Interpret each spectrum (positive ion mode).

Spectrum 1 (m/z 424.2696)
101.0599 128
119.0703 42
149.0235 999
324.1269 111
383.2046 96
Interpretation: Ion C23H38NO6+, likely [M+NH4]+ of C23H34O6; structure open. Estimated probability 0.92. RT = 635 s.
Fragment ions: 101.0599 C5H9O2+; 119.0703 C5H11O3+; 149.0235 C8H5O3+

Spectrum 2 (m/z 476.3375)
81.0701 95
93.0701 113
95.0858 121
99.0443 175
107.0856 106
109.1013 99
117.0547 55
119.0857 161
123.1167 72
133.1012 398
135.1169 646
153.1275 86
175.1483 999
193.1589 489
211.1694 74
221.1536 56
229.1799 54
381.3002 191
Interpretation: Best ion formula, uncertain: C28H46NO5+. Estimated probability 0.69. RT = 671 s.
Fragment ions: 81.0701 C6H9+; 93.0701 C7H9+; 95.0858 C7H11+; 99.0443 C5H7O2+; 107.0856 C8H11+; 109.1013 C8H13+; 117.0547 C5H9O3+; 119.0857 C9H11+; 123.1167 C9H15+; 133.1012 C10H13+; 135.1169 C10H15+; 153.1275 C10H17O+; 175.1483 C13H19+; 193.1589 C13H21O+; 211.1694 C13H23O2+; 221.1536 C14H21O2+; 229.1799 C13H25O3+; 381.3002 C23H41O4+

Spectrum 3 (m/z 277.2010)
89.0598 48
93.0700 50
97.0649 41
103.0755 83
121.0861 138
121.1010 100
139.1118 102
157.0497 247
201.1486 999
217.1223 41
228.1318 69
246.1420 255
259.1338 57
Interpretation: Ion C14H29O5+, likely [M+H]+ of C14H28O5; structure open. Estimated probability 0.98. RT = 438 s.
Fragment ions: 89.0598 C4H9O2+; 93.0700 C7H9+; 97.0649 C6H9O+; 103.0755 C5H11O2+; 121.0861 C5H13O3+; 121.1010 C9H13+; 139.1118 C9H15O+; 201.1486 C11H21O3+
Chance of each structure for C14H28O5 [M+H]+: COCCOCCOC(=O)CCCCCCCCO (in silico) (13%); none of these (87%)

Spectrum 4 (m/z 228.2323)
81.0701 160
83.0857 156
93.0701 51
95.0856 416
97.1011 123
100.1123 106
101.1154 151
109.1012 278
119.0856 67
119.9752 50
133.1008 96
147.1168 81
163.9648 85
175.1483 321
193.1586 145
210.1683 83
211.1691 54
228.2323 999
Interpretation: Ion C14H30NO+, likely [M+H]+ of C14H29NO; structure open. Estimated probability 0.92. RT = 650 s.
Fragment ions: 81.0701 C6H9+; 83.0857 C6H11+; 93.0701 C7H9+; 95.0856 C7H11+; 97.1011 C7H13+; 100.1123 C6H14N+; 109.1012 C8H13+; 228.2323 C14H30NO+ (precursor)
Chance of each structure for C14H29NO [M+H]+: 2-aminotetradec-3-en-1-ol, CCCCCCCCCCC=CC(N)CO (26%); none of these (74%)

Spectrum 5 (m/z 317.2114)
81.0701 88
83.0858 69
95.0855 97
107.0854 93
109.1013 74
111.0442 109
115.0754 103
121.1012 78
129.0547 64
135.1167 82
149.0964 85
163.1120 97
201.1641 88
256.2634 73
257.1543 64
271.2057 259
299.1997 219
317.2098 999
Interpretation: The ion is C20H29O3+. Estimated probability 0.99. RT = 595 s.
Fragment ions: 81.0701 C6H9+; 83.0858 C6H11+; 95.0855 C7H11+; 107.0854 C8H11+; 109.1013 C8H13+; 111.0442 C6H7O2+; 115.0754 C6H11O2+; 121.1012 C9H13+; 129.0547 C6H9O3+; 135.1167 C10H15+; 149.0964 C10H13O+; 163.1120 C11H15O+; 201.1641 C15H21+; 257.1543 C17H21O2+; 271.2057 C19H27O+; 317.2098 C20H29O3+ (precursor)

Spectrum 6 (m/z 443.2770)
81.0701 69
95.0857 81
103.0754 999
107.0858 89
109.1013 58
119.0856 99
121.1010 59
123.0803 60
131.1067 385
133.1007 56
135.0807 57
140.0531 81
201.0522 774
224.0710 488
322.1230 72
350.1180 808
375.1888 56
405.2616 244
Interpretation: The ion is C25H40NaO5+. Another ion of the same compound would help confirm this. Estimated probability 0.92. RT = 619 s.
Fragment ions: 81.0701 C6H9+; 95.0857 C7H11+; 103.0754 C5H11O2+; 107.0858 C8H11+; 109.1013 C8H13+; 119.0856 C9H11+; 121.1010 C9H13+; 123.0803 C8H11O+; 131.1067 C7H15O2+; 133.1007 C10H13+; 135.0807 C9H11O+; 201.0522 C10H10NaO3+; 405.2616 C22H38NaO5+

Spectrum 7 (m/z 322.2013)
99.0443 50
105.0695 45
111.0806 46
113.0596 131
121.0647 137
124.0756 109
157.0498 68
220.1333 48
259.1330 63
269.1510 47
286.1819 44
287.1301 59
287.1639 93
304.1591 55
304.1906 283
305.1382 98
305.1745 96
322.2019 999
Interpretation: The ion is C18H28NO4+. Estimated probability 0.99. RT = 430 s.
Fragment ions: 99.0443 C5H7O2+; 105.0695 C8H9+; 111.0806 C7H11O+; 113.0596 C6H9O2+; 121.0647 C8H9O+; 124.0756 C7H10NO+; 157.0498 C7H9O4+; 220.1333 C13H18NO2+; 259.1330 C16H19O3+; 287.1639 C18H23O3+; 304.1906 C18H26NO3+; 305.1745 C18H25O4+; 322.2019 C18H28NO4+ (precursor)

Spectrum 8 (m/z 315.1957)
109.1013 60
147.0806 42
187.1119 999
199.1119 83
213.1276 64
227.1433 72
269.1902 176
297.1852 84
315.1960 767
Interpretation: [M+H]+ of 1,4a-dimethyl-9-oxo-7-propan-2-yl-3,4,10,10a-tetrahydro-2H-phenanthrene-1-carboxylic acid (C20H26O3); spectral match. CC(C)c1ccc2c(c1)C(=O)CC1C(C)(C(=O)O)CCCC21C. Compound class: Lipids and lipid-like molecules > Prenol lipids. RT = 614 s.
Fragment ions: 147.0806 C10H11O+; 187.1119 C13H15O+; 199.1119 C14H15O+; 213.1276 C15H17O+; 227.1433 C16H19O+; 269.1902 C19H25O+; 315.1960 C20H27O3+ (precursor)

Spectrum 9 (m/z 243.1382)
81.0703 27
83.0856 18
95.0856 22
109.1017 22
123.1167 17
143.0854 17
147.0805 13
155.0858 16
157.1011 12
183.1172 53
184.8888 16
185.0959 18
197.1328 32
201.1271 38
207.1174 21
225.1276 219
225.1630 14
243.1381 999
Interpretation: The ion is C16H19O2+. Estimated probability 0.99. RT = 591 s.
Fragment ions: 81.0703 C6H9+; 83.0856 C6H11+; 95.0856 C7H11+; 109.1017 C8H13+; 123.1167 C9H15+; 143.0854 C11H11+; 147.0805 C10H11O+; 155.0858 C12H11+; 157.1011 C12H13+; 183.1172 C14H15+; 185.0959 C13H13O+; 197.1328 C15H17+; 201.1271 C14H17O+; 207.1174 C16H15+; 225.1276 C16H17O+; 243.1381 C16H19O2+ (precursor)

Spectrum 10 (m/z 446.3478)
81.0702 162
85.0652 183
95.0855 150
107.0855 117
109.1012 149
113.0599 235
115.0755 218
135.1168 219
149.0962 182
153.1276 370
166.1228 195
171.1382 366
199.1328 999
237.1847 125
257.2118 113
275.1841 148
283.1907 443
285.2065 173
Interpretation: Ion C24H48NO6+, likely [M+NH4]+ of C24H44O6; structure open. Estimated probability 0.91. RT = 662 s.
Fragment ions: 81.0702 C6H9+; 85.0652 C5H9O+; 95.0855 C7H11+; 107.0855 C8H11+; 109.1012 C8H13+; 113.0599 C6H9O2+; 115.0755 C6H11O2+; 135.1168 C10H15+; 149.0962 C10H13O+; 153.1276 C10H17O+; 166.1228 C10H16NO+; 171.1382 C10H19O2+; 199.1328 C11H19O3+; 237.1847 C15H25O2+; 257.2118 C15H29O3+; 285.2065 C16H29O4+

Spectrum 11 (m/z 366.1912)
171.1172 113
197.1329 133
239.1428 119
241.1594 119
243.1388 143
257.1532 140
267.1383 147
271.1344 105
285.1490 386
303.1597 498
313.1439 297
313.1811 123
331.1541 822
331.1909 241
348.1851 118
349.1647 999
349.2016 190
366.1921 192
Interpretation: Ion C19H28NO6+, likely [M+NH4]+ of C19H24O6; structure open. Estimated probability 0.97. RT = 399 s.
Fragment ions: 171.1172 C13H15+; 197.1329 C15H17+; 239.1428 C17H19O+; 241.1594 C17H21O+; 243.1388 C16H19O2+; 257.1532 C17H21O2+; 267.1383 C18H19O2+; 285.1490 C18H21O3+; 303.1597 C18H23O4+; 313.1439 C19H21O4+; 331.1541 C19H23O5+; 349.1647 C19H25O6+; 366.1921 C19H28NO6+ (precursor)

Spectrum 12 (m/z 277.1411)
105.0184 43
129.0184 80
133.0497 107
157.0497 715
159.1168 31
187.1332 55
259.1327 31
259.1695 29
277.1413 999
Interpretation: Ion C14H22NaO4+, likely [M+Na]+ of C14H22O4; structure open. Another ion of the same compound would help confirm this. Estimated probability 0.91. RT = 429 s.
Fragment ions: 105.0184 C3H5O4+; 129.0184 C5H5O4+; 133.0497 C5H9O4+; 157.0497 C7H9O4+; 159.1168 C12H15+; 187.1332 C10H19O3+; 277.1413 C14H22NaO4+ (precursor)

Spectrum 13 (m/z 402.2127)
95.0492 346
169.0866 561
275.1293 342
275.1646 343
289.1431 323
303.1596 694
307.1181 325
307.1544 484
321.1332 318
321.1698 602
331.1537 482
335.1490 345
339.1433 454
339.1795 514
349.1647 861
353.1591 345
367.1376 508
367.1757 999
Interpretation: Ion C19H32NO8+, likely [M+NH4]+ of C19H28O8; structure open. Estimated probability 0.98. RT = 372 s.
Fragment ions: 95.0492 C6H7O+; 169.0866 C9H13O3+; 275.1646 C17H23O3+; 289.1431 C17H21O4+; 303.1596 C18H23O4+; 307.1181 C16H19O6+; 307.1544 C17H23O5+; 321.1332 C17H21O6+; 321.1698 C18H25O5+; 331.1537 C19H23O5+; 335.1490 C18H23O6+; 339.1433 C17H23O7+; 349.1647 C19H25O6+; 353.1591 C18H25O7+; 367.1757 C19H27O7+

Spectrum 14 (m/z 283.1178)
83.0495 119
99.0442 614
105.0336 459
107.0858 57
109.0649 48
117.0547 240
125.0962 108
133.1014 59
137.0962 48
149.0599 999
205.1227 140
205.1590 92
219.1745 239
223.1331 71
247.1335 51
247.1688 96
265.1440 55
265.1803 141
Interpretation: Ion C14H19O6+, likely [M+H]+ of C14H18O6; structure open. Estimated probability 0.92. RT = 416 s.
Fragment ions: 83.0495 C5H7O+; 99.0442 C5H7O2+; 105.0336 C7H5O+; 107.0858 C8H11+; 109.0649 C7H9O+; 117.0547 C5H9O3+; 125.0962 C8H13O+; 133.1014 C10H13+; 137.0962 C9H13O+; 149.0599 C9H9O2+; 205.1227 C13H17O2+

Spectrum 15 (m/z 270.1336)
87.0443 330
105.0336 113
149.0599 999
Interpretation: Ion C13H20NO5+, likely [M+NH4]+ of C13H16O5; structure open. Class: Benzene and substituted derivatives. Estimated probability 0.99. RT = 482 s.
Fragment ions: 87.0443 C4H7O2+; 105.0336 C7H5O+; 149.0599 C9H9O2+

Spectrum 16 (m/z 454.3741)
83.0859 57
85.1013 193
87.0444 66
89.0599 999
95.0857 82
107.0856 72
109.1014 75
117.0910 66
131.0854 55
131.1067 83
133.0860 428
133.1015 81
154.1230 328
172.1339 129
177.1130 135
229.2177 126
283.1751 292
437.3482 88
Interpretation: The ion is C23H52NO7+. Estimated probability 1.00. RT = 638 s.
Fragment ions: 83.0859 C6H11+; 85.1013 C6H13+; 87.0444 C4H7O2+; 89.0599 C4H9O2+; 95.0857 C7H11+; 107.0856 C8H11+; 109.1014 C8H13+; 117.0910 C6H13O2+; 131.0854 C10H11+; 131.1067 C7H15O2+; 133.0860 C6H13O3+; 133.1015 C10H13+; 154.1230 C9H16NO+; 172.1339 C9H18NO2+; 177.1130 C8H17O4+; 283.1751 C12H27O7+; 437.3482 C23H49O7+

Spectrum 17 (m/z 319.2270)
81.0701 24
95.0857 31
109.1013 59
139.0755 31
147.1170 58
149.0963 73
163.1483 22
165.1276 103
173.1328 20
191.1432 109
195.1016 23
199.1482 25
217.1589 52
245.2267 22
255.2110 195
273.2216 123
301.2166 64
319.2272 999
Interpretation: Level 3: related to the [M+H-H2O]+ ion of 7-hydroxy-1,4a-dimethyl-9-oxo-7-propan-2-yl-2,3,4,4b,5,6,10,10a-octahydrophenanthrene-1-carboxylic acid, CC(C)C1(O)C=C2C(=O)CC3C(C)(C(=O)O)CCCC3(C)C2CC1, with +H2 (+2.0157 Da). Ion formula C20H31O3+. Probably two more hydrogens (a reduced form); the site is not known. Treat the relationship as a lead only. RT = 628 s.
Fragment ions: 81.0701 C6H9+; 95.0857 C7H11+; 109.1013 C8H13+; 139.0755 C8H11O2+; 147.1170 C11H15+; 149.0963 C10H13O+; 163.1483 C12H19+; 165.1276 C11H17O+; 173.1328 C13H17+; 191.1432 C13H19O+; 199.1482 C15H19+; 217.1589 C15H21O+; 245.2267 C18H29+; 255.2110 C19H27+; 273.2216 C19H29O+; 301.2166 C20H29O2+; 319.2272 C20H31O3+ (precursor)

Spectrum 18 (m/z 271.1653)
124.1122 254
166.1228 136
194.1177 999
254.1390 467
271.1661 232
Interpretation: Ion C13H23N2O4+, likely [M+NH4]+ of C13H19NO4; structure open. Estimated probability 0.88. RT = 445 s.
Fragment ions: 124.1122 C8H14N+; 166.1228 C10H16NO+; 194.1177 C11H16NO2+; 254.1390 C13H20NO4+; 271.1661 C13H23N2O4+ (precursor)

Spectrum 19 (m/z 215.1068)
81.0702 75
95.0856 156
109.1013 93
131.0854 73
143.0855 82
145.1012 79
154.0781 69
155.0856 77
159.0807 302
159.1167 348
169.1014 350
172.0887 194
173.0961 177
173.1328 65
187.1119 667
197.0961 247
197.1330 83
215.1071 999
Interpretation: The ion is C14H15O2+. Estimated probability 1.00. RT = 566 s.
Fragment ions: 81.0702 C6H9+; 95.0856 C7H11+; 131.0854 C10H11+; 143.0855 C11H11+; 145.1012 C11H13+; 154.0781 C12H10+•; 155.0856 C12H11+; 159.0807 C11H11O+; 159.1167 C12H15+; 169.1014 C13H13+; 172.0887 C12H12O+•; 173.0961 C12H13O+; 187.1119 C13H15O+; 197.0961 C14H13O+; 215.1071 C14H15O2+ (precursor)

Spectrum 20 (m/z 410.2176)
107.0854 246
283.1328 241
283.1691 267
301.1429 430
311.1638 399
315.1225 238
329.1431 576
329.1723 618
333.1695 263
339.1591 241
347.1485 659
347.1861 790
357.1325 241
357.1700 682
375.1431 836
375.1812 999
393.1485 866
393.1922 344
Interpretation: Ion C21H32NO7+, likely [M+NH4]+ of C21H28O7; structure open. Estimated probability 0.96. RT = 388 s.
Fragment ions: 107.0854 C8H11+; 283.1328 C18H19O3+; 283.1691 C19H23O2+; 301.1429 C18H21O4+; 311.1638 C20H23O3+; 315.1225 C18H19O5+; 333.1695 C19H25O5+; 339.1591 C21H23O4+; 347.1485 C19H23O6+; 347.1861 C20H27O5+; 357.1700 C21H25O5+; 375.1812 C21H27O6+; 393.1922 C21H29O7+

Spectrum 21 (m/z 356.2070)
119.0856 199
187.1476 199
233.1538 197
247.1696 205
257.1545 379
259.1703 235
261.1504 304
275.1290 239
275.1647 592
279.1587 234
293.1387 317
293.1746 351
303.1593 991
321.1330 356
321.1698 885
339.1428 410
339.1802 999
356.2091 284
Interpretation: Ion C18H30NO6+, likely [M+NH4]+ of C18H26O6; structure open. Estimated probability 0.97. RT = 406 s.
Fragment ions: 119.0856 C9H11+; 187.1476 C14H19+; 233.1538 C15H21O2+; 247.1696 C16H23O2+; 257.1545 C17H21O2+; 259.1703 C17H23O2+; 275.1290 C16H19O4+; 275.1647 C17H23O3+; 279.1587 C16H23O4+; 293.1387 C16H21O5+; 293.1746 C17H25O4+; 303.1593 C18H23O4+; 321.1698 C18H25O5+; 339.1802 C18H27O6+; 356.2091 C18H30NO6+ (precursor)

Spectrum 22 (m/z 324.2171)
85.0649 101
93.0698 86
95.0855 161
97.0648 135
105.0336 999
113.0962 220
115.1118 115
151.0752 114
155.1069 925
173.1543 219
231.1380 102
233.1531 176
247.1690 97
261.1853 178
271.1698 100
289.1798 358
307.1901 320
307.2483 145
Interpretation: The ion is C18H30NO4+. Estimated probability 0.98. RT = 561 s.
Fragment ions: 85.0649 C5H9O+; 93.0698 C7H9+; 95.0855 C7H11+; 97.0648 C6H9O+; 105.0336 C7H5O+; 113.0962 C7H13O+; 115.1118 C7H15O+; 151.0752 C9H11O2+; 155.1069 C9H15O2+; 173.1543 C10H21O2+; 231.1380 C15H19O2+; 233.1531 C15H21O2+; 247.1690 C16H23O2+; 261.1853 C17H25O2+; 271.1698 C18H23O2+; 289.1798 C18H25O3+; 307.1901 C18H27O4+

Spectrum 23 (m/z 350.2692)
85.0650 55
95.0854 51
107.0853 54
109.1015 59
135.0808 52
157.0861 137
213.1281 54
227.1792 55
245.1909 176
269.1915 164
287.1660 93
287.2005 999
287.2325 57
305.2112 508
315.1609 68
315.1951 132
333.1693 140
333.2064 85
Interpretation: The ion is C21H36NO3+. Estimated probability 1.00. RT = 542 s.
Fragment ions: 85.0650 C5H9O+; 95.0854 C7H11+; 107.0853 C8H11+; 109.1015 C8H13+; 135.0808 C9H11O+; 157.0861 C8H13O3+; 245.1909 C17H25O+; 287.2005 C19H27O2+; 305.2112 C19H29O3+

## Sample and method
Source given for the study: environmental samples
MS platform: Q Exactive
Setting: coral reef
Material: reef water dissolved organic matter
Dataset: Moorea2021 Diel PearlJam Recharge
MassIVE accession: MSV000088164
